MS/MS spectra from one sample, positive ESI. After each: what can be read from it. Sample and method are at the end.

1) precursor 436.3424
57.071 ... 9 (C4H9+)
59.061 ... 2
71.086 ... 18 (C5H11+)
74.097 ... 5
88.113 ... 4
95.086 ... 1
113.133 ... 3
149.023 ... 100 (C8H5O3+)
150.027 ... 4
167.034 ... 17 (C8H7O4+)
279.158 ... 6
391.286 ... 1
Assignment: C26H46NO4+; most likely C26H42O4 as [M+NH4]+. No structure assigned. Class: Benzene and substituted derivatives. Confidence 0.96. RT 10.9 min.

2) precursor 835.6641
59.060 ... 4 (C2H7N2+)
67.054 ... 2
69.070 ... 2
71.073 ... 9
79.054 ... 2
81.070 ... 2
83.085 ... 2
86.096 ... 56 (C5H12N+)
87.100 ... 2
88.112 ... 2
93.070 ... 2
95.085 ... 2
102.128 ... 3
121.100 ... 2
146.982 ... 52 (C2H5NaO4P+)
184.074 ... 3
264.268 ... 2
390.371 ... 2
612.608 ... 5
613.610 ... 1
630.620 ... 1
652.601 ... 82
653.605 ... 21
776.593 ... 35 (C44H84NNaO6P+ (C3H9N lost))
777.598 ... 7
835.667 ... 100 (C47H93N2NaO6P+ (precursor))
Assignment: Lipid SM 42:2;O2 (C47H93N2O6P, [M+Na]+); chains and positions are not fixed. Confidence 0.93. RT 10.9 min.

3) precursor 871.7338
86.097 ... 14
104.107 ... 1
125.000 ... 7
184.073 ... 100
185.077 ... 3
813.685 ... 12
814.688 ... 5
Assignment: Unassigned. RT 10.9 min.

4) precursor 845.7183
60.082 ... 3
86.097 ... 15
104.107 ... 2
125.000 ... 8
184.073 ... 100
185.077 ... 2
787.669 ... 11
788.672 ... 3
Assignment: Unassigned. RT 10.9 min.

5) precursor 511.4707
55.055 ... 5 (C4H7+)
57.071 ... 77 (C4H9+)
58.074 ... 2
69.071 ... 2
71.086 ... 100 (C5H11+)
72.090 ... 3
83.050 ... 8 (C5H7O+)
83.086 ... 2
85.102 ... 62 (C6H13+)
88.076 ... 1
89.060 ... 3
97.102 ... 3
99.117 ... 10 (C7H15+)
101.060 ... 44 (C5H9O2+)
111.044 ... 41 (C6H7O2+)
111.117 ... 3
113.133 ... 9 (C8H17+)
127.149 ... 6 (C9H19+)
129.055 ... 47 (C6H9O3+)
147.065 ... 34 (C6H11O4+)
183.211 ... 1
241.288 ... 2
256.264 ... 9
283.264 ... 8 (C18H35O2+)
311.258 ... 32 (C19H35O3+)
312.262 ... 7
329.268 ... 3
511.473 ... 2 (C32H63O4+ (precursor))
Assignment: The ion is C32H63O4+. Class: Fatty Acyls. Confidence 0.99. RT 10.9 min.

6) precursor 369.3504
67.055 ... 9 (C5H7+)
69.071 ... 14 (C5H9+)
71.086 ... 6 (C5H11+)
81.071 ... 32 (C6H9+)
83.086 ... 14 (C6H11+)
91.055 ... 6 (C7H7+)
93.070 ... 12 (C7H9+)
95.086 ... 33 (C7H11+)
97.102 ... 9 (C7H13+)
105.070 ... 11 (C8H9+)
107.086 ... 12 (C8H11+)
109.102 ... 28 (C8H13+)
111.117 ... 6 (C8H15+)
119.086 ... 11 (C9H11+)
121.102 ... 12 (C9H13+)
123.117 ... 11 (C9H15+)
133.101 ... 13 (C10H13+)
135.117 ... 25 (C10H15+)
147.117 ... 37 (C11H15+)
149.133 ... 15 (C11H17+)
161.133 ... 37 (C12H17+)
163.148 ... 7 (C12H19+)
175.148 ... 16 (C13H19+)
189.164 ... 7 (C14H21+)
203.180 ... 6 (C15H23+)
215.180 ... 7 (C16H23+)
243.211 ... 7 (C18H27+)
369.352 ... 100 (C27H45+ (precursor))
Assignment: The ion is C27H45+. Class: Steroids and steroid derivatives. Confidence 1.00. RT 11.0 min.

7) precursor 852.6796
60.082 ... 4
71.074 ... 2
81.070 ... 1
86.097 ... 19 (C5H12N+)
88.113 ... 3
102.128 ... 1
104.108 ... 2
125.000 ... 11 (C2H6O4P+)
140.068 ... 1
162.956 ... 1
184.073 ... 100
185.077 ... 3
852.681 ... 9 (C50H95NO7P+ (precursor))
Assignment: Lipid: PC O-42:4 (C50H94NO7P, [M+H]+). RT 11.0 min.

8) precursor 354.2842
57.071 ... 2
59.050 ... 20 (C3H7O+)
74.097 ... 1
83.086 ... 1
87.045 ... 10 (C4H7O2+)
89.060 ... 3
101.097 ... 3
103.076 ... 100 (C5H11O2+)
104.079 ... 3
119.071 ... 4
163.133 ... 3
175.133 ... 7 (C9H19O3+)
354.285 ... 2 (C17H40NO6+ (precursor))
Assignment: C17H40NO6+; most likely C17H36O6 as [M+NH4]+. No structure assigned. Class: Organooxygen compounds. Confidence 0.95. RT 11.0 min.
Structure candidates for C17H36O6 [M+NH4]+, most likely first: CCCCOCCOCCOCOCCOCCOCCCC 0.42; other 0.58

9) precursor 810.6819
59.061 ... 5
67.055 ... 3
69.071 ... 2
74.097 ... 1
79.055 ... 2
81.070 ... 3
82.066 ... 6 (C5H8N+)
83.086 ... 2
86.097 ... 1
93.070 ... 2
95.086 ... 3
97.102 ... 1
107.086 ... 2
109.101 ... 2
121.102 ... 1
135.117 ... 1
184.073 ... 6
252.268 ... 10 (C17H34N+)
264.269 ... 100 (C18H34N+)
265.272 ... 9
282.279 ... 10 (C18H36NO+)
612.607 ... 6
613.616 ... 1
614.622 ... 1
630.619 ... 14 (C42H80NO2+)
631.623 ... 4
792.671 ... 15 (C48H90NO7+ (H2O lost))
793.675 ... 5
Assignment: Lipid: HexCer 18:1;O2/24:1 (C48H91NO8, [M+H]+). Double-bond positions are not determined. RT 11.1 min.

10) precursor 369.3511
67.055 ... 8 (C5H7+)
69.071 ... 11 (C5H9+)
71.086 ... 6 (C5H11+)
81.071 ... 23 (C6H9+)
83.086 ... 13 (C6H11+)
93.070 ... 9 (C7H9+)
95.086 ... 26 (C7H11+)
97.102 ... 8 (C7H13+)
105.071 ... 8 (C8H9+)
107.086 ... 11 (C8H11+)
109.102 ... 25 (C8H13+)
111.117 ... 6 (C8H15+)
119.086 ... 10 (C9H11+)
121.102 ... 10 (C9H13+)
123.117 ... 9 (C9H15+)
133.101 ... 8 (C10H13+)
135.117 ... 23 (C10H15+)
147.117 ... 36 (C11H15+)
149.133 ... 11 (C11H17+)
161.133 ... 33 (C12H17+)
163.148 ... 6 (C12H19+)
175.148 ... 13 (C13H19+)
189.163 ... 5
203.180 ... 6 (C15H23+)
215.179 ... 7 (C16H23+)
233.227 ... 4 (C17H29+)
243.211 ... 8 (C18H27+)
369.352 ... 100 (C27H45+ (precursor))
Assignment: The ion is C27H45+. Class: Steroids and steroid derivatives. Confidence 1.00. RT 11.1 min.

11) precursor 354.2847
55.055 ... 1
57.071 ... 2
59.050 ... 21 (C3H7O+)
74.097 ... 1
83.086 ... 1
87.045 ... 11 (C4H7O2+)
89.060 ... 2
101.097 ... 3
103.076 ... 100 (C5H11O2+)
104.079 ... 3
107.071 ... 1
119.070 ... 4
163.133 ... 2
175.133 ... 7 (C9H19O3+)
354.285 ... 3 (C17H40NO6+ (precursor))
Assignment: C17H40NO6+; most likely C17H36O6 as [M+NH4]+. No structure assigned. Class: Organooxygen compounds. Confidence 0.95. RT 11.2 min.
Structure candidates for C17H36O6 [M+NH4]+, most likely first: CCCCOCCOCCOCOCCOCCOCCCC 0.42; other 0.58

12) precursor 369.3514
67.055 ... 9 (C5H7+)
69.071 ... 12 (C5H9+)
71.086 ... 6 (C5H11+)
81.071 ... 26 (C6H9+)
83.086 ... 13 (C6H11+)
93.070 ... 9 (C7H9+)
95.086 ... 31 (C7H11+)
97.102 ... 9 (C7H13+)
105.070 ... 11 (C8H9+)
107.086 ... 11 (C8H11+)
109.102 ... 24 (C8H13+)
111.117 ... 6 (C8H15+)
119.086 ... 9 (C9H11+)
121.101 ... 9 (C9H13+)
123.117 ... 11 (C9H15+)
133.101 ... 10 (C10H13+)
135.117 ... 21 (C10H15+)
147.117 ... 33 (C11H15+)
149.133 ... 12 (C11H17+)
161.133 ... 31 (C12H17+)
175.148 ... 14 (C13H19+)
189.164 ... 6 (C14H21+)
201.164 ... 5 (C15H21+)
203.179 ... 5 (C15H23+)
215.179 ... 7 (C16H23+)
243.210 ... 7 (C18H27+)
259.243 ... 6 (C19H31+)
369.352 ... 100 (C27H45+ (precursor))
Assignment: The ion is C27H45+. Class: Steroids and steroid derivatives. Confidence 1.00. RT 11.3 min.

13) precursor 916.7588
67.055 ... 37 (C5H7+)
69.071 ... 20 (C5H9+)
71.086 ... 16 (C5H11+)
79.055 ... 34 (C6H7+)
81.071 ... 45 (C6H9+)
83.086 ... 16 (C6H11+)
85.102 ... 15 (C6H13+)
91.055 ... 22 (C7H7+)
93.070 ... 41 (C7H9+)
95.050 ... 15 (C6H7O+)
95.086 ... 34 (C7H11+)
102.128 ... 42
105.070 ... 17 (C8H9+)
107.086 ... 26 (C8H11+)
109.102 ... 20 (C8H13+)
121.101 ... 20 (C9H13+)
135.117 ... 18 (C10H15+)
147.117 ... 18 (C11H15+)
151.112 ... 20 (C10H15O+)
161.133 ... 19 (C12H17+)
261.221 ... 24 (C18H29O+)
277.216 ... 100 (C18H29O2+)
573.487 ... 42 (C37H65O4+)
589.483 ... 70 (C37H65O5+)
590.486 ... 17
611.467 ... 81
612.472 ... 23
867.709 ... 25 (C55H95O7+ (CH7NO lost))
Assignment: The ion is C56H102NO8+. Class: Glycerolipids. Confidence 0.92. RT 11.3 min.

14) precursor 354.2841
57.071 ... 2
59.050 ... 23 (C3H7O+)
83.086 ... 1
87.045 ... 11 (C4H7O2+)
89.060 ... 2
101.097 ... 3
103.076 ... 100 (C5H11O2+)
104.079 ... 3
107.071 ... 2
119.071 ... 4
163.133 ... 3
175.133 ... 7 (C9H19O3+)
354.285 ... 3 (C17H40NO6+ (precursor))
Assignment: C17H40NO6+; most likely C17H36O6 as [M+NH4]+. No structure assigned. Class: Organooxygen compounds. Confidence 0.95. RT 11.3 min.
Structure candidates for C17H36O6 [M+NH4]+, most likely first: CCCCOCCOCCOCOCCOCCOCCCC 0.42; other 0.58

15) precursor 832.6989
67.055 ... 38 (C5H7+)
69.071 ... 30 (C5H9+)
79.055 ... 18 (C6H7+)
81.071 ... 53 (C6H9+)
83.086 ... 24 (C6H11+)
85.102 ... 11 (C6H13+)
93.070 ... 27 (C7H9+)
95.086 ... 42 (C7H11+)
97.102 ... 17 (C7H13+)
102.128 ... 33
103.132 ... 10
105.070 ... 12 (C8H9+)
107.086 ... 20 (C8H11+)
109.102 ... 17 (C8H13+)
121.101 ... 20 (C9H13+)
133.102 ... 13 (C10H13+)
135.117 ... 16 (C10H15+)
149.132 ... 19 (C11H17+)
159.117 ... 27 (C12H15+)
184.074 ... 22
367.336 ... 26 (C27H43+)
368.339 ... 11
399.362 ... 31 (C28H47O+)
400.366 ... 12
403.312 ... 12 (C25H41NO3+•)
533.420 ... 100 (C33H57O5+)
534.425 ... 22
603.535 ... 20 (C39H71O4+)
Assignment: The ion is C51H94NO7+. Class: Glycerolipids. Confidence 0.93. RT 11.4 min.

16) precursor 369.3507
57.071 ... 6 (C4H9+)
67.055 ... 10 (C5H7+)
69.071 ... 17 (C5H9+)
71.086 ... 8 (C5H11+)
81.071 ... 35 (C6H9+)
83.086 ... 19 (C6H11+)
93.070 ... 13 (C7H9+)
95.086 ... 40 (C7H11+)
97.102 ... 10 (C7H13+)
105.070 ... 14 (C8H9+)
107.086 ... 15 (C8H11+)
109.102 ... 32 (C8H13+)
111.117 ... 7 (C8H15+)
119.086 ... 14 (C9H11+)
121.102 ... 17 (C9H13+)
123.117 ... 13 (C9H15+)
133.101 ... 12 (C10H13+)
135.117 ... 32 (C10H15+)
147.117 ... 47 (C11H15+)
149.133 ... 17 (C11H17+)
161.133 ... 45 (C12H17+)
163.148 ... 7 (C12H19+)
175.148 ... 19 (C13H19+)
189.164 ... 8 (C14H21+)
203.180 ... 7 (C15H23+)
215.179 ... 9 (C16H23+)
243.210 ... 8 (C18H27+)
369.352 ... 100 (C27H45+ (precursor))
Assignment: The ion is C27H45+. Class: Steroids and steroid derivatives. Possibly formed in the source. Confidence 1.00. RT 11.4 min.

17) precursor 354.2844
55.055 ... 1
57.071 ... 2
59.050 ... 21 (C3H7O+)
83.086 ... 1
87.045 ... 11 (C4H7O2+)
89.060 ... 2
101.096 ... 3
103.076 ... 100 (C5H11O2+)
104.079 ... 3
107.071 ... 1
119.071 ... 3
163.133 ... 3
175.133 ... 7 (C9H19O3+)
354.284 ... 3 (C17H40NO6+ (precursor))
Assignment: C17H40NO6+; most likely C17H36O6 as [M+NH4]+. No structure assigned. Class: Organooxygen compounds. Confidence 0.95. RT 11.5 min.
Structure candidates for C17H36O6 [M+NH4]+, most likely first: CCCCOCCOCCOCOCCOCCOCCCC 0.42; other 0.58

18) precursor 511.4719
55.055 ... 6 (C4H7+)
57.071 ... 80 (C4H9+)
58.074 ... 2
59.061 ... 2
69.071 ... 6 (C5H9+)
71.086 ... 100 (C5H11+)
83.050 ... 7 (C5H7O+)
83.086 ... 2
85.102 ... 65 (C6H13+)
88.076 ... 2
88.112 ... 2
89.060 ... 4
99.118 ... 9 (C7H15+)
101.060 ... 42 (C5H9O2+)
111.044 ... 42 (C6H7O2+)
111.117 ... 2
113.133 ... 9 (C8H17+)
127.149 ... 3
129.055 ... 49 (C6H9O3+)
147.065 ... 33 (C6H11O4+)
256.264 ... 13
261.137 ... 2
283.264 ... 15 (C18H35O2+)
297.241 ... 2
311.258 ... 28 (C19H35O3+)
312.261 ... 2
329.267 ... 9
511.475 ... 5 (C32H63O4+ (precursor))
Assignment: The ion is C32H63O4+. Class: Fatty Acyls. Confidence 0.99. RT 11.6 min.

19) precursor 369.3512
67.055 ... 10 (C5H7+)
69.071 ... 12 (C5H9+)
71.086 ... 7 (C5H11+)
81.071 ... 33 (C6H9+)
83.086 ... 15 (C6H11+)
93.070 ... 12 (C7H9+)
95.086 ... 33 (C7H11+)
97.102 ... 10 (C7H13+)
105.070 ... 11 (C8H9+)
107.086 ... 12 (C8H11+)
109.102 ... 28 (C8H13+)
111.117 ... 7 (C8H15+)
119.086 ... 10 (C9H11+)
121.102 ... 13 (C9H13+)
123.117 ... 11 (C9H15+)
133.101 ... 13 (C10H13+)
135.117 ... 26 (C10H15+)
147.117 ... 41 (C11H15+)
149.133 ... 15 (C11H17+)
159.118 ... 6 (C12H15+)
161.133 ... 35 (C12H17+)
175.148 ... 15 (C13H19+)
189.164 ... 6 (C14H21+)
201.164 ... 6 (C15H21+)
203.179 ... 6 (C15H23+)
215.179 ... 8 (C16H23+)
243.211 ... 8 (C18H27+)
369.352 ... 100 (C27H45+ (precursor))
Assignment: The ion is C27H45+. Class: Steroids and steroid derivatives. Confidence 1.00. RT 11.6 min.

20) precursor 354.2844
57.071 ... 2
59.050 ... 21 (C3H7O+)
83.086 ... 1
87.045 ... 11 (C4H7O2+)
89.060 ... 2
101.097 ... 3
103.076 ... 100 (C5H11O2+)
104.079 ... 3
107.071 ... 1
119.071 ... 3
163.133 ... 3
175.133 ... 7 (C9H19O3+)
354.284 ... 2 (C17H40NO6+ (precursor))
Assignment: C17H40NO6+; most likely C17H36O6 as [M+NH4]+. No structure assigned. Class: Organooxygen compounds. Confidence 0.95. RT 11.6 min.
Structure candidates for C17H36O6 [M+NH4]+, most likely first: CCCCOCCOCCOCOCCOCCOCCCC 0.42; other 0.58

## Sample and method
Organism or sample type: Homo sapiens
Study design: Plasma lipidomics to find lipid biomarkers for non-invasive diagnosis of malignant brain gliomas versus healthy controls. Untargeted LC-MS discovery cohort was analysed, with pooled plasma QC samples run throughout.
Material: plasma
Extract: chloroform/methanol (2:1)
Study: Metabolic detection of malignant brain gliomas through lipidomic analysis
Tags: Malignant brain gliomas, Lipidomics
